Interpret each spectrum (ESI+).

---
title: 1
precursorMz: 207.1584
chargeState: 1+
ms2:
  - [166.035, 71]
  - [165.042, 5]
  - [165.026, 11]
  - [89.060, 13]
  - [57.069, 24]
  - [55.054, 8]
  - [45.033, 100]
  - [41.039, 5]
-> C10H23O4+; most likely C10H22O4 as [M+H]+. No structure assigned.
Assigned peaks: 89.060 = C4H9O2+ | 57.069 = C4H9+ | 55.054 = C4H7+ | 45.033 = C2H5O+ | 41.039 = C3H5+
Chance of each structure for C10H22O4 [M+H]+: Triethylene glycol monobutyl ether, CCCCOCCOCCOCCO, p=33% | not listed, p=67%

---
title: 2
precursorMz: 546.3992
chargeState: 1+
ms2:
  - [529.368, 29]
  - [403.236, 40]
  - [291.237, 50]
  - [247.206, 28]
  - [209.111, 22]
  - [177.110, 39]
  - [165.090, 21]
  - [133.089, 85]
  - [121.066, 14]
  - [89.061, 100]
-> Composition C29H56NO8+; not identified further.
Assigned peaks: 529.368 = C29H53O8+ (NH3 lost) | 403.236 = C20H35O8+ | 247.206 = C17H27O+ | 165.090 = C10H13O2+ | 121.066 = C8H9O+

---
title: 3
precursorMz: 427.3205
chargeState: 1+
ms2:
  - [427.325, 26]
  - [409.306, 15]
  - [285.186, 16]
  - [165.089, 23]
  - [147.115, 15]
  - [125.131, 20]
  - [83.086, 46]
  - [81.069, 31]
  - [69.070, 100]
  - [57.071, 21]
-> Composition C28H43O3+; not identified further. Class: Steroids and steroid derivatives.
Assigned peaks: 427.325 = C28H43O3+ (precursor) | 409.306 = C28H41O2+ (H2O lost) | 285.186 = C19H25O2+ | 147.115 = C11H15+ | 125.131 = C9H17+ | 83.086 = C6H11+ | 81.069 = C6H9+ | 69.070 = C5H9+ | 57.071 = C4H9+

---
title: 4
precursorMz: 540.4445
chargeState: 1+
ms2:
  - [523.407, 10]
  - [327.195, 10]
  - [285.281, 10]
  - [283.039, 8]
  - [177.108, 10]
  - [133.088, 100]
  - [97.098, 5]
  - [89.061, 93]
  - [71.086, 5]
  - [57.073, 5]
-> Composition C28H62NO8+; not identified further. Class: Organooxygen compounds.
Assigned peaks: 285.281 = C18H37O2+ | 71.086 = C5H11+

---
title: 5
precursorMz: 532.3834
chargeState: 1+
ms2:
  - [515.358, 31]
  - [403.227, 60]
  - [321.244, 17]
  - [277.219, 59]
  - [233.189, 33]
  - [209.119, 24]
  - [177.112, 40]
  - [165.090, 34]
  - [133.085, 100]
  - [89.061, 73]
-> Composition C28H54NO8+; not identified further.
Assigned peaks: 515.358 = C28H51O8+ (NH3 lost) | 403.227 = C20H35O8+ | 233.189 = C16H25O+ | 165.090 = C10H13O2+

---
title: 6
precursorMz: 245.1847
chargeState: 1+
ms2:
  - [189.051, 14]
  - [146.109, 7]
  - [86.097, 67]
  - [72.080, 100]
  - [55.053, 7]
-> C12H25N2O3+; most likely C12H24N2O3 as [M+H]+. No structure assigned.
Assigned peaks: 86.097 = C5H12N+ | 72.080 = C4H10N+ | 55.053 = C4H7+

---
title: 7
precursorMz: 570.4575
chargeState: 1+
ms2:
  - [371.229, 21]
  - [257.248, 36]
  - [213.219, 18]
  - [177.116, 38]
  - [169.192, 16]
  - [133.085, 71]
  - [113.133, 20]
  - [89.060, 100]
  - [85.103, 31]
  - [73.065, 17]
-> Composition C29H64NO9+; not identified further.
Assigned peaks: 371.229 = C16H35O9+ | 257.248 = C16H33O2+ | 213.219 = C14H29O+ | 133.085 = C6H13O3+ | 113.133 = C8H17+ | 89.060 = C4H9O2+ | 85.103 = C6H13+ | 73.065 = C4H9O+

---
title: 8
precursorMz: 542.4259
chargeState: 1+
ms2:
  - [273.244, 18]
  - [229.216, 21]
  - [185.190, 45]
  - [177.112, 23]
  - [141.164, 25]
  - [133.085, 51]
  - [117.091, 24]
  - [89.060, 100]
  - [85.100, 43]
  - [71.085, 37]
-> C27H60NO9+; most likely C27H56O9 as [M+NH4]+. No structure assigned.
Assigned peaks: 229.216 = C14H29O2+ | 185.190 = C12H25O+ | 177.112 = C8H17O4+ | 141.164 = C10H21+ | 133.085 = C6H13O3+ | 117.091 = C6H13O2+ | 89.060 = C4H9O2+ | 85.100 = C6H13+ | 71.085 = C5H11+

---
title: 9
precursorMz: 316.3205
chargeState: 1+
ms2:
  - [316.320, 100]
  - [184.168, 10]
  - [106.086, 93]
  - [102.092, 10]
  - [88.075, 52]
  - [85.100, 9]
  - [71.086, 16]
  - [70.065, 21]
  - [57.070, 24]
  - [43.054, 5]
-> Composition C19H42NO2+; not identified further.
Assigned peaks: 316.320 = C19H42NO2+ (precursor) | 85.100 = C6H13+ | 71.086 = C5H11+ | 57.070 = C4H9+ | 43.054 = C3H7+

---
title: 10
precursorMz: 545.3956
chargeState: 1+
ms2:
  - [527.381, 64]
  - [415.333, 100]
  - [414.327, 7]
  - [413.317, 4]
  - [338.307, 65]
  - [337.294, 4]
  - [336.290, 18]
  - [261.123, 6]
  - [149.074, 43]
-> C29H57N2O5S+; most likely C29H56N2O5S as [M+H]+. No structure assigned.
Assigned peaks: 527.381 = C29H55N2O4S+ (H2O lost) | 338.307 = C21H40NO2+ | 336.290 = C21H38NO2+ | 149.074 = C5H13N2OS+
Chance of each structure for C29H56N2O5S [M+H]+: CCCCCCCCCCCCCCCCCC(=O)SCCNC(=O)CCNC(=O)C(O)C(C)(C)CO (in silico), p=17% | not listed, p=83%

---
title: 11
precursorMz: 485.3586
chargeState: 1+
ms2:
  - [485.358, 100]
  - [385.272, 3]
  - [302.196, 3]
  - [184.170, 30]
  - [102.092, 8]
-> C26H49N2O6+; most likely C26H48N2O6 as [M+H]+. No structure assigned.
Assigned peaks: 485.358 = C26H49N2O6+ (precursor) | 302.196 = C15H28NO5+ | 184.170 = C11H22NO+ | 102.092 = C5H12NO+
Chance of each structure for C26H48N2O6 [M+H]+: CC1(C)CC(OC(=O)CCC(=O)OC2CC(C)(C)N(CCO)C(C)(C)C2)CC(C)(C)N1CCO, p=49% | CCON1C(C)(C)CC(OC(=O)CCC(=O)OC2CC(C)(C)N(OCC)C(C)(C)C2)CC1(C)C, p=5% | not listed, p=46%

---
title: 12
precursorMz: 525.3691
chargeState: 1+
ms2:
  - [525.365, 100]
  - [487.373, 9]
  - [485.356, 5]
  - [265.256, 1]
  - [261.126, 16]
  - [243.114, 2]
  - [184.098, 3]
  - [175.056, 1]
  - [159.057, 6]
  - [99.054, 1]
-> Composition C29H53N2O4S+; not identified further. Another ion of the same compound would help confirm this.
Assigned peaks: 184.098 = C9H14NO3+ | 99.054 = C4H7N2O+

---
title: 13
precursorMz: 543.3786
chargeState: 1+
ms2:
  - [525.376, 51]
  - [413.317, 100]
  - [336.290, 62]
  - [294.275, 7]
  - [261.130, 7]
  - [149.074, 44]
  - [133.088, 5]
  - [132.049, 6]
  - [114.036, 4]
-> C29H55N2O5S+; most likely C29H54N2O5S as [M+H]+. No structure assigned.
Assigned peaks: 525.376 = C29H53N2O4S+ (H2O lost) | 336.290 = C21H38NO2+ | 149.074 = C5H13N2OS+ | 132.049 = C5H10NOS+ | 114.036 = C5H8NS+
Chance of each structure for C29H54N2O5S [M+H]+: CCCCCCCCC=CCCCCCCCC(=O)SCCNC(=O)CCNC(=O)C(O)C(C)(C)CO (in silico), p=17% | not listed, p=83%

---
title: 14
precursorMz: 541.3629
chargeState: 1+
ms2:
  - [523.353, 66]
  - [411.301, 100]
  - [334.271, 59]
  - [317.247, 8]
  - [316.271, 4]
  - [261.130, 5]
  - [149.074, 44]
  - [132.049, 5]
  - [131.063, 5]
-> C29H53N2O5S+; most likely C29H52N2O5S as [M+H]+. No structure assigned.
Assigned peaks: 523.353 = C29H51N2O4S+ (H2O lost) | 149.074 = C5H13N2OS+ | 132.049 = C5H10NOS+ | 131.063 = C5H11N2S+
Chance of each structure for C29H52N2O5S [M+H]+: CCCCCC=CCC=CCCCCCCCC(=O)SCCNC(=O)CCNC(=O)C(O)C(C)(C)CO (in silico), p=20% | not listed, p=80%

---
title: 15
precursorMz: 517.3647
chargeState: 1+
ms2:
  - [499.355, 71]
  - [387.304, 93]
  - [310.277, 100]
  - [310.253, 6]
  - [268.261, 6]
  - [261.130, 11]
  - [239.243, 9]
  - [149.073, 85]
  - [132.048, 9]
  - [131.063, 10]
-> C27H53N2O5S+; most likely C27H52N2O5S as [M+H]+. No structure assigned. Class: Fatty Acyls.
Assigned peaks: 499.355 = C27H51N2O4S+ (H2O lost) | 310.277 = C19H36NO2+ | 310.253 = C19H36NS+ | 268.261 = C17H34NO+ | 149.073 = C5H13N2OS+ | 132.048 = C5H10NOS+ | 131.063 = C5H11N2S+
Chance of each structure for C27H52N2O5S [M+H]+: CCCCCCCCCCCCCCCC(=O)SCCNC(=O)CCNC(=O)C(O)C(C)(C)CO (in silico), p=17% | not listed, p=83%

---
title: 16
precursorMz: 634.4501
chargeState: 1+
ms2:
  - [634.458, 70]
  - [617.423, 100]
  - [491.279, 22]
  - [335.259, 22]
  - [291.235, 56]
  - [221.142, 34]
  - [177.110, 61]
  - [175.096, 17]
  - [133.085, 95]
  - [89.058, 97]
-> Composition C33H64NO10+; not identified further.
Assigned peaks: 634.458 = C33H64NO10+ (precursor) | 617.423 = C33H61O10+ (NH3 lost) | 491.279 = C24H43O10+ | 335.259 = C21H35O3+ | 291.235 = C19H31O2+ | 177.110 = C8H17O4+ | 175.096 = C8H15O4+ | 133.085 = C6H13O3+ | 89.058 = C4H9O2+

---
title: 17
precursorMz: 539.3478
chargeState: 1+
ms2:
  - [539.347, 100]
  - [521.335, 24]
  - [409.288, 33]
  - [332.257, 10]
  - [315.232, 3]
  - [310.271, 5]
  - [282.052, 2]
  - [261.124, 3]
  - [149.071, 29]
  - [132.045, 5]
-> C29H51N2O5S+; most likely C29H50N2O5S as [M+H]+. No structure assigned.
Assigned peaks: 539.347 = C29H51N2O5S+ (precursor) | 521.335 = C29H49N2O4S+ (H2O lost) | 332.257 = C21H34NO2+ | 310.271 = C19H36NO2+ | 149.071 = C8H9N2O+ | 132.045 = C8H6NO+
Chance of each structure for C29H50N2O5S [M+H]+: CCC=CCC=CCC=CCCCCCCCC(=O)SCCNC(=O)CCNC(=O)C(O)C(C)(C)CO (in silico), p=19% | not listed, p=81%

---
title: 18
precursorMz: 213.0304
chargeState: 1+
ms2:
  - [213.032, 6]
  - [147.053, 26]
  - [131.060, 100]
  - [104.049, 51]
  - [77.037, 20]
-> C8H9N2O3S+; most likely C8H8N2O3S as [M+H]+. No structure assigned.
Assigned peaks: 213.032 = C8H9N2O3S+ (precursor) | 147.053 = C8H7N2O+ (H2O2S lost) | 131.060 = C8H7N2+ (H2O3S lost) | 104.049 = C7H6N+ | 77.037 = C6H5+
Chance of each structure for C8H8N2O3S [M+H]+: 6-methyl-1H-benzimidazole-2-sulfonic acid, Cc1ccc2nc(S(=O)(=O)O)[nH]c2c1, p=21% | 4-methyl-1H-benzimidazole-2-sulfonic acid, Cc1cccc2[nH]c(S(=O)(=O)O)nc12, p=7% | not listed, p=72%

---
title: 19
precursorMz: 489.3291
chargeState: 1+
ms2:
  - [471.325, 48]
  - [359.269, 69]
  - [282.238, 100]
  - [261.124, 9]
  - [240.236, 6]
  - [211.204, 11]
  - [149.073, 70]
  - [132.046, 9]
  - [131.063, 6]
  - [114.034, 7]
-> C25H49N2O5S+; most likely C25H48N2O5S as [M+H]+. No structure assigned.
Assigned peaks: 471.325 = C25H47N2O4S+ (H2O lost) | 211.204 = C14H27O+ | 149.073 = C5H13N2OS+ | 132.046 = C5H10NOS+ | 131.063 = C5H11N2S+
Chance of each structure for C25H48N2O5S [M+H]+: CCCCCCCCCCCCCC(=O)SCCNC(=O)CCNC(=O)C(O)C(C)(C)CO (in silico), p=11% | CCCCCCCCCCCCCC(=O)N(CCC(=O)NCCS)C(=O)C(O)C(C)(C)CO, p=11% | not listed, p=78%

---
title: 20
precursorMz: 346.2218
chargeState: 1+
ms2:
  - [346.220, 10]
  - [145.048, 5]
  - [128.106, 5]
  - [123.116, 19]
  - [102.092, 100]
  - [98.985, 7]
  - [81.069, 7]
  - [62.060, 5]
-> C17H32NO6+; most likely C17H31NO6 as [M+H]+. No structure assigned.
Assigned peaks: 346.220 = C17H32NO6+ (precursor) | 145.048 = C6H9O4+ | 128.106 = C7H14NO+ | 123.116 = C9H15+ | 102.092 = C5H12NO+ | 81.069 = C6H9+ | 62.060 = C2H8NO+
Chance of each structure for C17H31NO6 [M+H]+: CC1(C)CC(OC(=O)CCC(=O)OCCO)CC(C)(C)N1CCO (in silico), p=16% | CC1(C)CC(OCCOC(=O)CCC(=O)O)CC(C)(C)N1CCO (in silico), p=5% | not listed, p=79%

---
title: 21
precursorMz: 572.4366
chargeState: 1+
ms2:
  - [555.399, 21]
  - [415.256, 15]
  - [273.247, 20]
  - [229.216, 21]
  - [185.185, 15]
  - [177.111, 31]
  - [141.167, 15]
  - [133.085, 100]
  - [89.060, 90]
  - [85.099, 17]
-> Composition C28H62NO10+; not identified further. Class: Organooxygen compounds.
Assigned peaks: 415.256 = C18H39O10+ | 229.216 = C14H29O2+ | 177.111 = C8H17O4+ | 133.085 = C6H13O3+ | 89.060 = C4H9O2+

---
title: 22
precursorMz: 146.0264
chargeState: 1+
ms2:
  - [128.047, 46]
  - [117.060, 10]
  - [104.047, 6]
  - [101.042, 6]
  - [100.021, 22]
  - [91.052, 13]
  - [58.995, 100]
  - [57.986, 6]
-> C5H8NO2S+; most likely C5H7NO2S as [M+H]+. No structure assigned.
Assigned peaks: 100.021 = C4H6NS+ (CH2O2 lost) | 58.995 = C2H3S+ (C3H5NO2 lost)
Chance of each structure for C5H7NO2S [M+H]+: 2-methyl-4,5-dihydro-1,3-thiazole-4-carboxylic acid, CC1=NC(C(=O)O)CS1, p=26% | 3-methyl-4,5-dihydro-1,3-thiazol-3-ium-4-carboxylic acid, C[N+]1=CSCC1C(=O)[O-], p=10% | 2-methyl-3H-1,3-thiazole-2-carboxylic acid, CC1(C(=O)O)NC=CS1, p=5% | 2-methyl-4,5-dihydro-1,3-thiazole-5-carboxylic acid, CC1=NCC(C(=O)O)S1, p=3% | not listed, p=56%

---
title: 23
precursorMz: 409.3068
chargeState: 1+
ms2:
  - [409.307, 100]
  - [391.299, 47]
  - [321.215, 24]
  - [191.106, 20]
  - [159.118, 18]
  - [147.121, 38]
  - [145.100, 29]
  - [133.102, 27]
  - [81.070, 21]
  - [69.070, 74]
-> Composition C28H41O2+; not identified further.
Assigned peaks: 409.307 = C28H41O2+ (precursor) | 391.299 = C28H39O+ (H2O lost) | 191.106 = C12H15O2+ | 159.118 = C12H15+ | 145.100 = C11H13+ | 133.102 = C10H13+ | 81.070 = C6H9+ | 69.070 = C5H9+

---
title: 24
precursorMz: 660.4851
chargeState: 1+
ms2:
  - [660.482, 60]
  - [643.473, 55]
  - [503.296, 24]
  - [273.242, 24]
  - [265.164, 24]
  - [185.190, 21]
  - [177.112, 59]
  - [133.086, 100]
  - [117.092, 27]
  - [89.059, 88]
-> C32H70NO12+; most likely C32H66O12 as [M+NH4]+. No structure assigned.
Assigned peaks: 660.482 = C32H70NO12+ (precursor) | 273.242 = C16H33O3+ | 265.164 = C12H25O6+ | 185.190 = C12H25O+ | 177.112 = C8H17O4+ | 133.086 = C6H13O3+ | 117.092 = C6H13O2+ | 89.059 = C4H9O2+
Chance of each structure for C32H66O12 [M+NH4]+: CCCCCCCCCCOCCOCCOCCOCCOCCOCCOCCOCCOCCOCCOCCO, p=44% | not listed, p=56%

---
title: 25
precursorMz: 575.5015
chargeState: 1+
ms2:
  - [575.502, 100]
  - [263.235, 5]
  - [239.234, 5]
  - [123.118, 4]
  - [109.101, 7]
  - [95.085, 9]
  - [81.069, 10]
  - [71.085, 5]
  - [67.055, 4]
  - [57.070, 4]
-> C37H67O4+; most likely C37H68O5 as [M+H-H2O]+. No structure assigned.
Assigned peaks: 263.235 = C18H31O+ | 239.234 = C16H31O+ | 123.118 = C9H15+ | 109.101 = C8H13+ | 95.085 = C7H11+ | 81.069 = C6H9+ | 71.085 = C5H11+ | 67.055 = C5H7+ | 57.070 = C4H9+

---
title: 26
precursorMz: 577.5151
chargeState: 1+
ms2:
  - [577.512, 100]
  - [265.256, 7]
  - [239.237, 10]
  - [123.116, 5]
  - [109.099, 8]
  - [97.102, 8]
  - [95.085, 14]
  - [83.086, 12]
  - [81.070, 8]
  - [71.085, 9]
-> Tentative composition C37H69O4+.
Assigned peaks: 577.512 = C37H69O4+ (precursor) | 239.237 = C16H31O+ | 123.116 = C9H15+ | 109.099 = C8H13+ | 97.102 = C7H13+ | 95.085 = C7H11+ | 83.086 = C6H11+ | 81.070 = C6H9+ | 71.085 = C5H11+

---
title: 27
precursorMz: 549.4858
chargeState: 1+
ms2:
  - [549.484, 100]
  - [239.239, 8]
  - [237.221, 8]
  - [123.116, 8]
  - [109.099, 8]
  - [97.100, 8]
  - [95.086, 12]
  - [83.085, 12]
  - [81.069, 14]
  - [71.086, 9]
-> C35H65O4+; most likely C35H66O5 as [M+H-H2O]+. No structure assigned.
Assigned peaks: 549.484 = C35H65O4+ (precursor) | 239.239 = C16H31O+ | 237.221 = C16H29O+ | 123.116 = C9H15+ | 109.099 = C8H13+ | 97.100 = C7H13+ | 95.086 = C7H11+ | 83.085 = C6H11+ | 81.069 = C6H9+ | 71.086 = C5H11+

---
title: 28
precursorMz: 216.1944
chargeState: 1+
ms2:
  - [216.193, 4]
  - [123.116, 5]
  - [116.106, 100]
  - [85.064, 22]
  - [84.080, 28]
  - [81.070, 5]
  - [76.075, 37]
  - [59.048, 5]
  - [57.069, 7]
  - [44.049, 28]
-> C12H26NO2+; most likely C12H25NO2 as [M+H]+. No structure assigned.
Assigned peaks: 216.193 = C12H26NO2+ (precursor) | 123.116 = C9H15+ (C3H11NO2 lost) | 116.106 = C6H14NO+ | 85.064 = C5H9O+ | 84.080 = C5H10N+ | 81.070 = C6H9+ | 76.075 = C3H10NO+ | 59.048 = C3H7O+ | 57.069 = C4H9+ | 44.049 = C2H6N+
Chance of each structure for C12H25NO2 [M+H]+: 1-(2-hydroxypropyl)-2,2,6,6-tetramethylpiperidin-4-ol, CC(O)CN1C(C)(C)CC(O)CC1(C)C, p=30% | 1-(3-hydroxypropyl)-2,2,6,6-tetramethylpiperidin-4-ol, CC1(C)CC(O)CC(C)(C)N1CCCO (in silico), p=8% | 1-(2-methoxyethyl)-2,2,6,6-tetramethylpiperidin-4-ol, COCCN1C(C)(C)CC(O)CC1(C)C, p=4% | not listed, p=58%

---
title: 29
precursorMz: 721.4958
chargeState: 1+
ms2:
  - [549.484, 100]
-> C38H74O10P+; most likely C38H73O10P as [M+H]+. No structure assigned.

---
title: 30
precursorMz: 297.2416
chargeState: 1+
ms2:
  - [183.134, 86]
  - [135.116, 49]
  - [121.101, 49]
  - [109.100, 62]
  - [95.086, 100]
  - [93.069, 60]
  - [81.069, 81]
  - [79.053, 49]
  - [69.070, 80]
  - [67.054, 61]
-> Composition C18H33O3+; not identified further.
Assigned peaks: 135.116 = C10H15+ | 121.101 = C9H13+ | 109.100 = C8H13+ | 95.086 = C7H11+ | 93.069 = C7H9+ | 81.069 = C6H9+ | 79.053 = C6H7+ | 69.070 = C5H9+ | 67.054 = C5H7+

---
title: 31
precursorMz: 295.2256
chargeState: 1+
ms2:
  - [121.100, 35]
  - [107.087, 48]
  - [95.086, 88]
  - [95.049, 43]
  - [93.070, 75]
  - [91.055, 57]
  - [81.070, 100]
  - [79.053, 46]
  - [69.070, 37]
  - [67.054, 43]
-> C18H31O3+; most likely C18H30O3 as [M+H]+. No structure assigned.
Assigned peaks: 121.100 = C9H13+ | 107.087 = C8H11+ | 95.086 = C7H11+ | 95.049 = C6H7O+ | 93.070 = C7H9+ | 91.055 = C7H7+ | 81.070 = C6H9+ | 79.053 = C6H7+ | 69.070 = C5H9+ | 67.054 = C5H7+

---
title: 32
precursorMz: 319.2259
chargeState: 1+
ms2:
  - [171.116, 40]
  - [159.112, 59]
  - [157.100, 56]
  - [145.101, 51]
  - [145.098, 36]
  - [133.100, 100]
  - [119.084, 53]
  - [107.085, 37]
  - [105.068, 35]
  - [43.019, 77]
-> Composition C18H32NaO3+; not identified further. Another ion of the same compound would help confirm this.
Assigned peaks: 171.116 = C13H15+ | 145.101 = C11H13+ | 43.019 = C2H3O+

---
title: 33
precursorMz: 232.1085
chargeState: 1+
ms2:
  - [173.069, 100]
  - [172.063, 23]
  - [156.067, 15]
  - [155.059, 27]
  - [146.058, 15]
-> Composition C12H14N3O2+; not identified further.
Assigned peaks: 173.069 = C10H9N2O+ (C2H5NO lost) | 155.059 = C10H7N2+ (C2H7NO2 lost) | 146.058 = C9H8NO+ (C3H6N2O lost)

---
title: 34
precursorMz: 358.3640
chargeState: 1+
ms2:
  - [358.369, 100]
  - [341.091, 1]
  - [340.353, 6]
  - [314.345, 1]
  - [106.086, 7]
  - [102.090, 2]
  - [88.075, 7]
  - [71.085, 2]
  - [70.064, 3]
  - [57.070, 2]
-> Composition C22H48NO2+; not identified further.
Assigned peaks: 358.369 = C22H48NO2+ (precursor) | 340.353 = C22H46NO+ (H2O lost) | 314.345 = C20H44NO+ (C2H4O lost) | 106.086 = C4H12NO2+ | 102.090 = C5H12NO+ | 88.075 = C4H10NO+ | 71.085 = C5H11+ | 70.064 = C4H8N+ | 57.070 = C4H9+
Chance of each structure: Stearyldiethanolamine, CCCCCCCCCCCCCCCCCCN(CCO)CCO as [M+H]+, p=7% | behenic-acid, CCCCCCCCCCCCCCCCCCCCCC(=O)O as [M+NH4]+, p=3% | not listed, p=90%

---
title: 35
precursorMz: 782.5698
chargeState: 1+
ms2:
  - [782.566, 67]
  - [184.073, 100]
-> [M+H]+ of PC 36:4, C44H80NO8P.

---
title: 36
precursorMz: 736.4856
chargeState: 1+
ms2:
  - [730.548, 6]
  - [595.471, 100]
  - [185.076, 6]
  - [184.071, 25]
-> Composition C41H71NO8P+; not identified further.
Assigned peaks: 595.471 = C39H63O4+ | 184.071 = C5H15NO4P+

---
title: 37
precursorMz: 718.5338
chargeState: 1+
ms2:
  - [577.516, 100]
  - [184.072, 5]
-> Composition C39H77NO8P+; not identified further.
Assigned peaks: 577.516 = C37H69O4+ | 184.072 = C5H15NO4P+

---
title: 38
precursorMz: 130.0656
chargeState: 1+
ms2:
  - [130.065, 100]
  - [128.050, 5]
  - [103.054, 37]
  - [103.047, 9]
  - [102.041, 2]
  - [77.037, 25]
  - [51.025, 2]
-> Composition C9H8N+; not identified further.
Assigned peaks: 130.065 = C9H8N+ (precursor) | 103.054 = C8H7+ (HCN lost) | 77.037 = C6H5+ (C3H3N lost)
